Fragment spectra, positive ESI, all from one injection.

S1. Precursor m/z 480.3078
high: 339.289 [C21H39O3+]	340.291
mid: 81.067	95.084	97.063	97.099	107.085	121.100	123.115	135.114	149.130	308.295 [C20H38NO+]
low: 309.294
Assignment: Fragments are those of a lysophosphatidylethanolamine. Mass fits LPE 18:1, C23H46NO7P, as [M+H]+. Double-bond position and branching are not determined. Retention 6.9 min.

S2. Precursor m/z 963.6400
high: 341.305 [C21H41O3+]	464.312 [C23H47NO6P+]	482.323	483.326
mid: 342.309
Assignment: The ion is C46H97N2O14P2+. Likely class: Glycerophospholipids. Retention 7.4 min.

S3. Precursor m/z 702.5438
high: 184.074	325.277 [C23H35N+•]	337.273 [C21H37O3+]	339.291 [C21H39O3+]	340.291	364.261 [C18H39NO4P+]	563.503 [C36H67O4+]
mid: 107.086 [C8H11+]	149.133 [C11H17+]	167.097	265.253 [C18H33O+]	279.267 [C19H35O+]	311.260 [C19H35O3+]	341.292	365.262	559.476	561.518	605.547
Assignment: The ion is C39H77NO7P+. Likely class: Glycerophospholipids. Retention 10.9 min.

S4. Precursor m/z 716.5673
high: 184.072	252.269 [C17H34N+]	264.269 [C18H34N+]	265.270	518.493 [C34H64NO2+]	536.504 [C34H66NO3+]
mid: 254.246	272.259 [C16H34NO2+]	282.279 [C18H36NO+]	283.283	506.493 [C33H64NO2+]	507.495	519.497	520.504	537.509	577.519	698.558 [C40H76NO8+ loss of H2O]	699.557
Assignment: Tentative: HexCer 34:1;O3 (C40H77NO9, [M+H]+). Only the total of carbons and double bonds is known. (hexosylceramide). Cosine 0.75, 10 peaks. Retention 11.0 min.

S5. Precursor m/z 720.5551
high: 184.074	577.518 [C37H69O4+]
mid: 104.103	109.119	124.998	129.075	133.144	135.115	149.130	185.074	337.264	359.264	440.210	578.536	579.544	605.564 [C36H78O4P+]	607.399	718.596
Assignment: The ion is C39H79NO8P+. Likely class: Glycerophospholipids. Retention 12.3 min.

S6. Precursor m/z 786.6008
high: 184.074
mid: 124.085	185.078	605.549 [C39H73O4+]	786.604 [C44H85NO8P+ precursor]
low: 166.059
Assignment: The ion is C44H85NO8P+. Likely class: Glycerophospholipids. Retention 12.8 min.

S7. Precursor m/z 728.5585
high: 184.074	265.256	337.276 [C21H37O3+]	339.290 [C21H39O3+]	392.293 [C20H43NO4P+]	587.539 [C39H71O3+]
mid: 118.835	135.120	219.213	282.199	282.282	338.277	340.286 [C20H38NO3+]	353.317	685.433	686.437	725.507	725.538
Assignment: The ion is C41H79NO7P+. Likely class: Glycerophospholipids. Retention 12.8 min.

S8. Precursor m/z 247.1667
high: 107.060 [C6H7N2+]	124.087 [C6H10N3+]	148.085
mid: 122.063	123.091	125.091	149.090	165.111	173.083 [C9H9N4+ loss of C3H10N2]	214.129
low: 45.069	105.069	119.086	123.117	160.083	161.086	174.097	190.115
Assignment: The ion is C12H19N6+. Retention 13.2 min.

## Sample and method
Sample origin: Homo sapiens sputum microbiota with fermented food microbes
Instrument: maXis
Sample: material: cystic fibrosis sputum; treatment: co-culture with fermented food FF12
Project: CF Sputum vs. Food
